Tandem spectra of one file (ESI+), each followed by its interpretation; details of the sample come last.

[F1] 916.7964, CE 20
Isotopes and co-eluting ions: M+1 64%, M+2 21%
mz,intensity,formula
123.1174,59,C9H15+
141.1269,53,C9H17O+
261.2148,152,
265.2569,56,
279.2326,62,C18H31O2+
599.5013,167,C39H67O4+
601.5179,67,C39H69O4+
603.5323,587,C39H71O4+
604.5382,242,
617.5159,999,C39H69O5+
618.5183,460,
619.4939,82,C38H67O6+
619.5255,90,C39H71O5+
773.6414,62,
882.7655,52,
899.7610,99,
900.7407,75,
916.8040,52,C57H106NO7+ (precursor)
Best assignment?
Tentative composition C57H106NO7+. RT 468 s.

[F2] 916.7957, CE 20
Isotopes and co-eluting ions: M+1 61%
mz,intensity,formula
135.1171,75,C10H15+
149.1300,56,
261.2210,93,C18H29O+
279.2285,66,
339.2914,59,C21H39O3+
493.3849,86,
601.5000,52,C35H69O7+
603.5320,644,C39H71O4+
604.5237,130,
604.5517,112,C35H74NO6+
605.5340,63,
617.5139,999,C39H69O5+
618.5190,433,
619.5287,133,C39H71O5+
883.7537,60,
899.7808,105,
900.7808,76,
916.8076,51,
Identity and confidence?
Tentative composition C57H106NO7+. RT 469 s.

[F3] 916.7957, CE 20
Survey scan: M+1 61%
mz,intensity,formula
121.1035,47,
261.2249,92,
265.2482,67,
279.2254,40,
279.2375,64,
493.3941,53,
603.5338,588,C39H71O4+
604.5354,236,
605.5364,73,
615.5171,37,
617.5165,999,C39H69O5+
618.5232,466,
619.5050,40,
619.5341,113,C39H71O5+
881.7502,56,
882.7639,50,
899.7516,42,
900.7504,57,
Which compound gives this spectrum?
Tentative composition C57H106NO7+. RT 469 s.

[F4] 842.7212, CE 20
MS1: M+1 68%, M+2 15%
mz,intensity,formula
119.0869,209,
337.2646,116,
545.4473,338,
545.4749,999,C32H65O6+
547.4776,168,
548.4623,209,
597.4793,262,
598.4984,139,
599.5082,805,C39H67O4+
600.4932,290,
600.5422,125,
601.5057,259,
601.5377,304,C36H73O6+
602.5222,226,
605.2394,110,
825.6791,179,
826.6676,172,
842.7309,236,C53H96NO6+ (precursor)
Identity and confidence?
The ion is C53H96NO6+. (p = 0.91). RT 470 s.

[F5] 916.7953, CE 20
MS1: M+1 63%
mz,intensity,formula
109.1007,90,C8H13+
243.2112,66,C18H27+
261.2198,82,C18H29O+
265.2515,76,C18H33O+
397.3905,73,
603.5383,837,C39H71O4+
604.5397,267,
605.5224,126,
615.5087,105,
616.4649,78,
617.5165,999,C39H69O5+
618.5125,206,C38H68NO5+
618.5367,213,
619.5237,257,
620.5325,66,
881.7704,90,
899.7579,127,
900.7856,113,
What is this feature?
The ion is C57H106NO7+. Likely class: Glycerolipids. (p = 0.94). RT 470 s.

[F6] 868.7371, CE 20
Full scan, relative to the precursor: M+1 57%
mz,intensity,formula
121.1049,201,
123.1155,165,
149.1341,205,
311.2555,265,
337.2715,160,C21H37O3+
552.5106,184,
571.4457,172,
571.4771,833,
572.4717,461,C36H62NO4+
573.4360,229,
573.4887,999,C37H65O4+
597.4988,767,
598.4962,355,
599.4816,187,
599.5164,330,
850.7306,165,C55H96NO5+
851.7201,331,
868.7330,424,C55H98NO6+ (precursor)
What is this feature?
The ion is C55H98NO6+. (p = 0.99). RT 472 s.

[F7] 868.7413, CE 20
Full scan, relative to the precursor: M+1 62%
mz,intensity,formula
121.0979,69,
193.1549,69,
261.2296,127,
551.5176,105,C39H67O+
552.5023,114,C34H66NO4+
571.4605,83,
573.4888,999,C37H65O4+
574.4737,88,
574.5026,90,C33H68NO6+
575.5019,160,C37H67O4+
576.5097,82,
593.5137,65,C37H69O5+
594.5070,105,C36H68NO5+
595.4684,428,C39H63O4+
596.4755,195,
851.6906,136,
853.7029,96,
868.7481,181,C55H98NO6+ (precursor)
What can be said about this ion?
Ion C55H98NO6+, likely [M+NH4]+ of C55H94O6; structure open. Likely class: Glycerolipids. (p = 0.94). RT 475 s.

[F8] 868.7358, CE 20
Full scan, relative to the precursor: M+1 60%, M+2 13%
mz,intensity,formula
221.2261,232,C16H29+
261.2233,264,C18H29O+
551.4929,144,
573.4697,752,
573.4961,999,
574.4877,637,C36H64NO4+
575.5131,220,
595.4700,400,C39H63O4+
595.5024,309,
596.4713,159,
596.5006,342,
597.5014,258,
834.6849,135,
834.7509,126,
851.7304,328,
852.6890,230,
852.7328,120,
868.7406,598,C55H98NO6+ (precursor)
What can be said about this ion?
The ion is C55H98NO6+. (p = 0.97). RT 477 s.

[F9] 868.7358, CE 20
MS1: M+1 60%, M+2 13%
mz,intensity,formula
109.1017,82,C8H13+
121.0977,120,
133.1056,160,
239.2128,355,
261.2275,100,
551.5037,124,C35H67O4+
571.4656,93,
573.1921,375,
573.4758,999,
573.5068,212,C34H69O6+
574.4872,209,C36H64NO4+
576.4894,90,
588.5071,88,
595.4319,329,
595.4699,507,C39H63O4+
596.4680,130,C38H62NO4+
596.4941,340,
851.7266,82,
Best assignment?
The ion is C55H98NO6+. (p = 0.91). RT 478 s.

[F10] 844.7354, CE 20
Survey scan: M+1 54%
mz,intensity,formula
109.1051,49,
121.0932,175,
211.2046,49,C14H27O+
329.2415,44,
539.2558,43,
547.4185,43,
547.4693,999,C35H63O4+
548.4619,368,
548.4884,326,C31H66NO6+
549.4624,68,
552.0817,119,
599.5062,795,C39H67O4+
600.4997,341,C38H66NO4+
601.5026,76,
827.7208,142,
828.6750,55,
828.7192,77,
844.7383,219,C53H98NO6+ (precursor)
Identity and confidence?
The ion is C53H98NO6+. (p = 0.95). RT 481 s.

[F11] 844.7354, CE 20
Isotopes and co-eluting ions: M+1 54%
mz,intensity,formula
123.1180,57,C9H15+
133.1019,42,C10H13+
135.1235,86,
231.1682,54,
263.2380,40,
285.2425,31,
547.4725,999,C35H63O4+
548.4703,375,C34H62NO4+
549.4688,50,
549.5028,34,
599.5030,585,C39H67O4+
600.4801,62,
600.5116,249,
601.5208,40,
827.7052,42,
827.7501,49,
828.7355,38,
844.7465,207,C53H98NO6+ (precursor)
Which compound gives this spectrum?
The ion is C53H98NO6+. (p = 0.99). RT 481 s.

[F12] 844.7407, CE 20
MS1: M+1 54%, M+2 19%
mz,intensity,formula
211.2049,32,
263.2363,44,C18H31O+
285.2443,48,C17H33O3+
319.2622,31,
547.4727,999,C35H63O4+
548.3983,50,C32H54NO6+
548.4772,430,
549.4760,50,
549.4940,127,
599.5059,639,C39H67O4+
600.5128,250,
827.7096,106,C53H95O6+
828.7106,81,C52H94NO6+
844.7380,124,C53H98NO6+ (precursor)
Annotation?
[M+NH4]+ of TG 50:4, C53H94O6 (rule-based lipid annotation). RT 482 s.

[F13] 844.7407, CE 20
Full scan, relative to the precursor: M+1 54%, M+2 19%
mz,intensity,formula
109.1051,45,
123.1181,56,C9H15+
245.2292,32,
263.2365,51,C18H31O+
286.2431,34,
547.4715,999,C35H63O4+
547.5191,36,
548.4775,484,
549.4728,59,
549.4956,62,
599.5000,660,C39H67O4+
600.5054,197,
601.5089,57,
827.6772,39,
827.7133,92,C53H95O6+
828.7055,38,
844.7438,203,C53H98NO6+ (precursor)
Annotation?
[M+NH4]+ of TG 50:4, C53H94O6 (rule-based lipid annotation). Sum composition; the individual chains are not resolved. RT 482 s.

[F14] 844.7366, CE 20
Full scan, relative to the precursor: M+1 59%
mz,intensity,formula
263.2370,100,C18H31O+
285.2420,34,
545.4601,38,
547.4701,999,C35H63O4+
548.4742,525,
549.4789,109,
599.5032,577,C39H67O4+
600.5051,263,
601.5205,44,C39H69O4+
827.7065,78,C53H95O6+
827.7401,40,
828.7162,49,
844.7321,245,C53H98NO6+ (precursor)
Best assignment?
[M+NH4]+ of TG 50:4, C53H94O6 (rule-based lipid annotation). RT 483 s.

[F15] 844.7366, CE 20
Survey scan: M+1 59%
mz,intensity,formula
109.1025,36,
123.1174,44,C9H15+
211.2076,39,
245.2260,31,
263.2363,51,C18H31O+
285.2434,36,
547.4720,999,C35H63O4+
548.4760,362,
549.4831,110,
599.5015,556,C39H67O4+
600.5063,282,
601.4917,33,
827.7088,133,C53H95O6+
828.7214,64,
844.7407,224,C53H98NO6+ (precursor)
Which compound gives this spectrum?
[M+NH4]+ of TG 50:4, C53H94O6 (rule-based lipid annotation). RT 484 s.

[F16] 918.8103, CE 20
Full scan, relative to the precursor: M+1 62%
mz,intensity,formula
121.1019,105,C9H13+
149.1260,141,
265.2570,95,
339.2791,290,
477.4072,137,C34H53O+
601.4980,164,
601.5192,524,C39H69O4+
602.5323,222,C35H72NO6+
603.5390,999,C39H71O4+
604.5305,215,C38H70NO4+
604.5595,248,
605.5479,93,C39H73O4+
617.4957,161,
619.5331,955,C39H71O5+
620.5222,203,C38H70NO5+
620.5505,253,C35H74NO7+
883.7863,319,
918.8149,189,C57H108NO7+ (precursor)
Which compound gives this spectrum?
The ion is C57H108NO7+. (p = 0.98). RT 484 s.

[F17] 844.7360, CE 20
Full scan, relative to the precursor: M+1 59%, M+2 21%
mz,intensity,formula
109.1029,35,
211.2072,37,
245.2210,38,
263.2380,62,C18H31O+
547.4732,999,C35H63O4+
548.4743,428,
549.4780,104,
599.5028,565,C39H67O4+
600.4898,85,
600.5112,230,
601.5118,58,
827.7064,120,C53H95O6+
828.7220,55,
844.7394,192,C53H98NO6+ (precursor)
Annotation?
Level 3: TG 50:4 | C53H94O6 | [M+NH4]+. RT 485 s.

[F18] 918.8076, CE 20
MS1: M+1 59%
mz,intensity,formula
123.1235,78,
337.2831,142,
339.2915,114,
477.3807,132,C26H53O7+
493.3944,134,
601.5176,311,C39H69O4+
602.5178,114,C38H68NO4+
603.5304,999,C39H71O4+
604.5336,252,
604.5595,80,
605.5479,86,C39H73O4+
617.5155,301,C39H69O5+
618.4969,91,
619.5228,612,
620.5231,428,C38H70NO5+
622.5336,126,
883.7621,104,
903.8045,98,
Identity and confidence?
The ion is C57H108NO7+. (p = 0.98). RT 485 s.

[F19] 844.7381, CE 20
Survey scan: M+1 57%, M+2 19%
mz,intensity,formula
109.1002,55,C8H13+
123.1188,43,
211.2027,34,
263.2336,65,
545.4501,43,
547.4728,999,C35H63O4+
548.4730,431,
549.4852,115,C35H65O4+
550.4755,33,
571.4720,59,C37H63O4+
599.5054,616,C39H67O4+
600.5057,258,
601.5137,89,
809.7084,36,
827.7142,138,C53H95O6+
828.7112,85,C52H94NO6+
844.7485,150,C53H98NO6+ (precursor)
Best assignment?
Level 3: TG 50:4 | C53H94O6 | [M+NH4]+. Sum composition; the individual chains are not resolved. RT 485 s.

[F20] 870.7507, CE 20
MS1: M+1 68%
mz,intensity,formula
109.1017,37,
123.1203,38,
135.1210,35,
237.2269,42,
262.2377,30,
263.2484,34,
293.2568,60,
407.3187,37,
573.4862,999,C37H65O4+
574.4890,467,
575.4929,128,
599.4998,610,C39H67O4+
600.5133,256,
601.5045,204,
602.5329,31,
853.7256,129,C55H97O6+
853.7600,40,
854.7316,53,
Annotation?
The ion is C55H100NO6+. (p = 1.00). RT 486 s.

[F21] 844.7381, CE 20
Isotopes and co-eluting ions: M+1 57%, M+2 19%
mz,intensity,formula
149.1339,30,
211.2128,33,
245.2305,37,
263.2374,58,C18H31O+
545.4568,64,C35H61O4+
547.4701,999,C35H63O4+
548.4750,330,
548.4935,114,
549.4692,93,
549.4891,74,C35H65O4+
571.4686,39,
599.5035,545,C39H67O4+
600.5062,221,
601.5085,86,
827.7075,131,C53H95O6+
828.7164,75,
844.7402,255,C53H98NO6+ (precursor)
Annotation?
triacylglycerol; TG 50:4; C53H94O6; [M+NH4]+. RT 486 s.

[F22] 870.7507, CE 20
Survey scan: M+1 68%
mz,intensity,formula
109.1019,35,
123.1154,42,
135.1229,62,
149.1306,50,
245.2284,33,
263.2387,48,C18H31O+
573.4861,999,C37H65O4+
574.4859,353,C36H64NO4+
574.5115,104,
575.4954,159,
599.4863,207,
599.5078,424,C39H67O4+
600.5065,249,
601.5252,33,
853.7343,181,C55H97O6+
854.7180,78,C54H96NO6+
854.7572,35,
870.7546,258,C55H100NO6+ (precursor)
Which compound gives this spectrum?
The ion is C55H100NO6+. Likely class: Glycerolipids. (p = 1.00). RT 486 s.

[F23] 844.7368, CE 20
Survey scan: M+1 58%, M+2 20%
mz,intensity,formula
109.1004,37,
123.1185,32,
211.2078,58,
245.2287,33,
263.2353,71,C18H31O+
337.2748,54,C21H37O3+
545.4523,97,C35H61O4+
547.4716,999,C35H63O4+
548.4727,319,
549.4904,102,C35H65O4+
571.4694,58,C37H63O4+
599.5043,483,C39H67O4+
600.5064,223,
601.5109,116,
602.5111,35,
827.7095,123,C53H95O6+
828.6982,37,
844.7362,185,C53H98NO6+ (precursor)
Best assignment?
Level 3: TG 50:4 | C53H94O6 | [M+NH4]+. Only the total of carbons and double bonds is known. RT 486 s.

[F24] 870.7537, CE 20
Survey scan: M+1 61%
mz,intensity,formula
109.1022,38,
121.1030,50,
237.2234,65,
263.2291,39,
571.4719,38,
573.4860,999,C37H65O4+
574.4914,557,
575.4732,38,
575.5054,95,C37H67O4+
587.6581,39,
599.4998,634,C39H67O4+
600.5073,267,
601.4967,45,
601.5277,51,
853.7255,154,C55H97O6+
854.7321,113,
863.3458,55,
870.7408,180,
Best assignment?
Lipid: TG 52:5 (C55H96O6, [M+NH4]+). RT 487 s.

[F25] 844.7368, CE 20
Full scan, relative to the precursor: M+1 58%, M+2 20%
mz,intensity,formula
109.1021,64,C8H13+
263.2352,68,C18H31O+
545.4216,81,C34H57O5+
545.4559,153,C35H61O4+
546.4761,63,C31H64NO6+
547.4729,999,C35H63O4+
548.4716,529,C34H62NO4+
549.4806,105,
549.5006,50,
599.2793,72,
599.5048,538,C39H67O4+
600.4844,110,
600.5093,191,
601.5181,155,C39H69O4+
602.5266,56,
827.7082,106,C53H95O6+
828.7079,92,C52H94NO6+
844.7362,340,C53H98NO6+ (precursor)
Annotation?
The ion is C53H98NO6+. (p = 0.99). RT 487 s.

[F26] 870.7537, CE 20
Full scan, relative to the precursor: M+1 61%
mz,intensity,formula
123.1185,31,
135.1163,53,C10H15+
149.1314,36,
263.2358,84,C18H31O+
573.4875,999,C37H65O4+
574.4865,338,C36H64NO4+
575.4984,107,
599.5032,441,C39H67O4+
600.5026,187,C38H66NO4+
600.5329,83,C39H70NO3+
601.5085,39,
601.5328,32,
853.7286,119,C55H97O6+
854.7274,75,C54H96NO6+
854.7575,34,
870.7455,171,C55H100NO6+ (precursor)
Which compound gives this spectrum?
The ion is C55H100NO6+. Likely class: Glycerolipids. (p = 1.00). RT 487 s.

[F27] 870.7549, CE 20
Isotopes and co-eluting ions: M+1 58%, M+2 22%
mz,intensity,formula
123.1191,33,
135.1176,30,
237.2213,32,
261.2242,31,
262.1253,34,
263.2397,56,
311.2648,31,
573.4863,999,C37H65O4+
574.4898,480,
575.4946,114,
576.5128,39,
599.5042,504,C39H67O4+
600.5014,249,C38H66NO4+
601.5217,80,C39H69O4+
835.6962,60,
853.7251,108,C55H97O6+
854.7224,50,C54H96NO6+
870.7451,227,C55H100NO6+ (precursor)
Annotation?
The ion is C55H100NO6+. (p = 1.00). RT 487 s.

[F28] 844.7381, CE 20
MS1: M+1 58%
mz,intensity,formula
109.1014,43,C8H13+
261.2350,45,
263.2417,75,
545.4694,51,
547.4711,999,C35H63O4+
548.4744,257,
549.4880,129,C35H65O4+
550.5048,65,
571.4854,82,
573.4854,51,C37H65O4+
599.4662,61,
599.5043,451,C39H67O4+
600.5029,231,C38H66NO4+
601.5085,191,
601.5336,53,
827.6949,70,
828.7335,45,
844.7399,261,C53H98NO6+ (precursor)
Which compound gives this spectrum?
The ion is C53H98NO6+. (p = 0.98). RT 487 s.

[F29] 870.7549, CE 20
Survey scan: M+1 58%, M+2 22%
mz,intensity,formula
121.1036,30,
123.1161,52,C9H15+
135.1160,40,
263.2326,61,
571.4724,53,C37H63O4+
573.4866,999,C37H65O4+
574.4915,438,
575.5040,119,C37H67O4+
576.4937,47,
599.5061,518,C39H67O4+
600.5042,200,
601.5114,43,
853.7182,108,
853.7628,36,
854.7365,101,
870.7543,221,C55H100NO6+ (precursor)
Which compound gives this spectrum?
triacylglycerol; TG 52:5; C55H96O6; [M+NH4]+. RT 488 s.

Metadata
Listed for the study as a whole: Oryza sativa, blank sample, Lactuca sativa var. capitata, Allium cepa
MS platform: Waters Xevo G2 Q-Tof
This injection: cultivar: Koshihikari; tissue: caryopsis; organism: Oryza sativa
Data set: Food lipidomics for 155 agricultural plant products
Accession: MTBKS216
